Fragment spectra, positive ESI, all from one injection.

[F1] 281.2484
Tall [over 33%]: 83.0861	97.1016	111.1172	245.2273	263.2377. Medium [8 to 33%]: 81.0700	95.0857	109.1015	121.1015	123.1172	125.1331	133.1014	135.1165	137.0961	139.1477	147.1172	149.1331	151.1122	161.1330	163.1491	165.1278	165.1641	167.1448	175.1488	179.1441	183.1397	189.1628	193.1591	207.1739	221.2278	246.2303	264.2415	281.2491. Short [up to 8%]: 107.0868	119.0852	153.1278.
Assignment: The ion is C18H33O2+. (p = 1.00). tR 9.6 min.
Peak assignments: 281.2491 precursor; 263.2377 C18H31O+ loss of H2O; 245.2273 C18H29+ loss of 2 H2O; 221.2278 C16H29+ loss of C2H4O2; 207.1739 C14H23O+ loss of C4H10O; 193.1591 C13H21O+ loss of C5H12O; 183.1397 C11H19O2+ loss of C7H14; 179.1441 C12H19O+; 165.1641 C12H21+; 165.1278 C11H17O+; 163.1491 C12H19+; 153.1278 C10H17O+; 151.1122 C10H15O+; 149.1331 C11H17+; 147.1172 C11H15+; 139.1477 C10H19+; 137.0961 C9H13O+; 135.1165 C10H15+; 133.1014 C10H13+; 125.1331 C9H17+; 123.1172 C9H15+; 121.1015 C9H13+; 119.0852 C9H11+; 111.1172 C8H15+; 109.1015 C8H13+; 107.0868 C8H11+; 97.1016 C7H13+; 95.0857 C7H11+; 83.0861 C6H11+; 81.0700 C6H9+

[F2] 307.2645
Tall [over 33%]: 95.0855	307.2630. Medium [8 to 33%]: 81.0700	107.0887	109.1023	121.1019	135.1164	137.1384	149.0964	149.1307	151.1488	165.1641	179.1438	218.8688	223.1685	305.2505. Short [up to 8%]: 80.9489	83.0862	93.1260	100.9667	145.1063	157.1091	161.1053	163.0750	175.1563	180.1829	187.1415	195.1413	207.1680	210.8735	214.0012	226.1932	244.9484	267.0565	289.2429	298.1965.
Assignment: The ion is C20H35O2+. (p = 1.00). tR 10.0 min.
Peak assignments: 307.2630 precursor; 223.1685 C14H23O2+ loss of C6H12; 179.1438 C12H19O+; 165.1641 C12H21+; 151.1488 C11H19+; 149.0964 C10H13O+; 135.1164 C10H15+; 121.1019 C9H13+; 109.1023 C8H13+; 95.0855 C7H11+; 83.0862 C6H11+; 81.0700 C6H9+

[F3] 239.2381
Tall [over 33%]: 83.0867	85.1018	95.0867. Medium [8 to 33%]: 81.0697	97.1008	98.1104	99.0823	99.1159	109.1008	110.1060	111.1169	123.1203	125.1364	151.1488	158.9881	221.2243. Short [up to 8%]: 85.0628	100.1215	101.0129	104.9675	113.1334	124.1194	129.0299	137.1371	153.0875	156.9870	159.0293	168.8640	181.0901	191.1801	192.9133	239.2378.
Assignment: The ion is C16H31O+. Class: Fatty Acyls. Possibly formed in the source. (p = 1.00). tR 10.1 min.
Peak assignments: 239.2378 precursor; 151.1488 C11H19+ loss of C5H12O; 113.1334 C8H17+; 111.1169 C8H15+; 109.1008 C8H13+; 97.1008 C7H13+; 95.0867 C7H11+; 85.1018 C6H13+; 83.0867 C6H11+; 81.0697 C6H9+

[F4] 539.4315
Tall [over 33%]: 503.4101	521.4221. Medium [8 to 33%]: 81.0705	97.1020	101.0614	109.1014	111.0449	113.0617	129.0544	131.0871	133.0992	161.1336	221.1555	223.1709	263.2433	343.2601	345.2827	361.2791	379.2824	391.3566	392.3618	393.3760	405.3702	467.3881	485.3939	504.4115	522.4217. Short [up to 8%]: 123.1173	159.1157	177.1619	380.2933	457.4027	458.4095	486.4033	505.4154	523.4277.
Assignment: Best ion formula, uncertain: C32H59O6+. (p = 0.77). tR 10.2 min.
Structure candidates for C32H58O6 [M+H]+, most likely first: 13,20-dioxodotriacontanedioic acid, O=C(O)CCCCCCCCCCCC(=O)CCCCCCC(=O)CCCCCCCCCCCC(=O)O 0.10; none of these 0.90
Peak assignments: 521.4221 C32H57O5+ loss of H2O; 503.4101 C32H55O4+ loss of 2 H2O; 467.3881 C32H51O2+ loss of H8O4; 457.4027 C31H53O2+ loss of CH6O4; 393.3760 C26H49O2+; 391.3566 C26H47O2+; 223.1709 C14H23O2+; 221.1555 C14H21O2+; 161.1336 C12H17+; 131.0871 C10H11+; 129.0544 C6H9O3+; 123.1173 C9H15+; 111.0449 C6H7O2+; 109.1014 C8H13+; 97.1020 C7H13+; 81.0705 C6H9+

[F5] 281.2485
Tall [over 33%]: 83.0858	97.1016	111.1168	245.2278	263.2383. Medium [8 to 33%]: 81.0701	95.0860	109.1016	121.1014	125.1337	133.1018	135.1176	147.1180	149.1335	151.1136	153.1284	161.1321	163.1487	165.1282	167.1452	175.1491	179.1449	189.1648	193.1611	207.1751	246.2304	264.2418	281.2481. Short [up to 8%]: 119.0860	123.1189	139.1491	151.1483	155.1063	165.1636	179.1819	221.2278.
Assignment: The ion is C18H33O2+. Class: Fatty Acyls. (p = 1.00). tR 9.6 min.
Peak assignments: 281.2481 precursor; 263.2383 C18H31O+ loss of H2O; 245.2278 C18H29+ loss of 2 H2O; 221.2278 C16H29+ loss of C2H4O2; 207.1751 C14H23O+ loss of C4H10O; 165.1636 C12H21+; 165.1282 C11H17O+; 163.1487 C12H19+; 155.1063 C9H15O2+; 153.1284 C10H17O+; 151.1483 C11H19+; 149.1335 C11H17+; 147.1180 C11H15+; 139.1491 C10H19+; 135.1176 C10H15+; 133.1018 C10H13+; 125.1337 C9H17+; 121.1014 C9H13+; 119.0860 C9H11+; 111.1168 C8H15+; 109.1016 C8H13+; 97.1016 C7H13+; 95.0860 C7H11+; 83.0858 C6H11+; 81.0701 C6H9+

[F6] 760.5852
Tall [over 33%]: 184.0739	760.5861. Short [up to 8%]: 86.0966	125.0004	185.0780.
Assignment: Fragments are those of a phosphatidylcholine. Mass fits PC 34:1, C42H82NO8P, as [M+H]+. tR 9.6 min.
Peak assignments: 760.5861 precursor; 184.0739 C5H15NO4P+; 125.0004 C2H6O4P+

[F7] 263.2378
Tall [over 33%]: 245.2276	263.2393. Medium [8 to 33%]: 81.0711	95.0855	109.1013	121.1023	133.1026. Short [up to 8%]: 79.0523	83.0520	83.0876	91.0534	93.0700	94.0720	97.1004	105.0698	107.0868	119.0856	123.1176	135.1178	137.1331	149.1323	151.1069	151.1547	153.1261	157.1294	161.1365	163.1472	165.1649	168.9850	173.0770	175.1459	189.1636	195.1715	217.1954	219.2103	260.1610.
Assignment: The ion is C18H31O+. Class: Fatty Acyls. Possibly formed in the source. (p = 1.00). tR 9.6 min.
Peak assignments: 263.2393 precursor; 245.2276 C18H29+ loss of H2O; 219.2103 C16H27+ loss of C2H4O; 217.1954 C16H25+ loss of C2H6O; 189.1636 C14H21+ loss of C4H10O; 165.1649 C12H21+ loss of C6H10O; 149.1323 C11H17+; 137.1331 C10H17+; 135.1178 C10H15+; 133.1026 C10H13+; 123.1176 C9H15+; 121.1023 C9H13+; 119.0856 C9H11+; 109.1013 C8H13+; 107.0868 C8H11+; 105.0698 C8H9+; 97.1004 C7H13+; 95.0855 C7H11+; 93.0700 C7H9+; 81.0711 C6H9+

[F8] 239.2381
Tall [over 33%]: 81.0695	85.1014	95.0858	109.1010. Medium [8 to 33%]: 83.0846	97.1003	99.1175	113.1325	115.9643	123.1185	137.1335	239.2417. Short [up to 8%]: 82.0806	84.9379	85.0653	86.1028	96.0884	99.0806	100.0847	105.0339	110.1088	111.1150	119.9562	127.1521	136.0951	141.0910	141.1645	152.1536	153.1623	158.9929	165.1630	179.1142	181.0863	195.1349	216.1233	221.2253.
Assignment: The ion is C16H31O+. Class: Fatty Acyls. Possibly formed in the source. (p = 1.00). tR 10.1 min.
Peak assignments: 141.1645 C10H21+ loss of C6H10O; 137.1335 C10H17+; 113.1325 C8H17+; 109.1010 C8H13+; 99.1175 C7H15+; 99.0806 C6H11O+; 95.0858 C7H11+; 85.1014 C6H13+; 85.0653 C5H9O+; 81.0695 C6H9+

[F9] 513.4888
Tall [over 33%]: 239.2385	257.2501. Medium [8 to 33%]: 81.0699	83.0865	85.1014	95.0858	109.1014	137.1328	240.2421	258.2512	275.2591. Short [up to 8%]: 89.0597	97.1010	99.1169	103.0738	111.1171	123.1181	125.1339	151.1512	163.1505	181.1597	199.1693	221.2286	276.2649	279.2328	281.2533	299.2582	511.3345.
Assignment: The ion is C32H65O4+. Class: Fatty Acyls. (p = 1.00). tR 10.1 min.
Peak assignments: 275.2591 C16H35O3+; 257.2501 C16H33O2+; 239.2385 C16H31O+; 221.2286 C16H29+; 137.1328 C10H17+; 123.1181 C9H15+; 109.1014 C8H13+; 97.1010 C7H13+; 95.0858 C7H11+; 85.1014 C6H13+; 83.0865 C6H11+; 81.0699 C6H9+

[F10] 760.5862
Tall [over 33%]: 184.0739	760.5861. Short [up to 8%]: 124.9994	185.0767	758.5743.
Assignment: Fragments are those of a phosphatidylcholine. Mass fits PC 34:1, C42H82NO8P, as [M+H]+. tR 10.1 min.
Peak assignments: 760.5861 precursor; 184.0739 C5H15NO4P+; 124.9994 C2H6O4P+

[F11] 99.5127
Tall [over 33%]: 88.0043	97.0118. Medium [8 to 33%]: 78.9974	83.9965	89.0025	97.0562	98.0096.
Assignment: No confident match or formula. tR 10.0 min.

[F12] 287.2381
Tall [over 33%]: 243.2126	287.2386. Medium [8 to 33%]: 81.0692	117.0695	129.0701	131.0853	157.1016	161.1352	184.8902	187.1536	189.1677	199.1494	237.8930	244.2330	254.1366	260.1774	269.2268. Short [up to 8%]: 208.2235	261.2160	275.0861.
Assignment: The ion is C20H31O+. (p = 0.95). tR 9.6 min.
Structure candidates for C20H32O2 [M+H-H2O]+, most likely first: C=CC1(C)C=C2CCC3C(C)(C)CC(O)C(O)C3(C)C2CC1 0.11; none of these 0.89
Peak assignments: 287.2386 precursor; 269.2268 C20H29+ loss of H2O; 243.2126 C18H27+ loss of C2H4O; 199.1494 C15H19+ loss of C5H12O; 157.1016 C12H13+; 131.0853 C10H11+; 129.0701 C10H9+; 117.0695 C9H9+; 81.0692 C6H9+

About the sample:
Source: Homo sapiens
Mass spectrometer: maXis 4G
Preparation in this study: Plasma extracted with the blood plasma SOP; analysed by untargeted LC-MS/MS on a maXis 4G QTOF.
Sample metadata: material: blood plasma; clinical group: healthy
Project: Nobel twin study blood plasma
Repository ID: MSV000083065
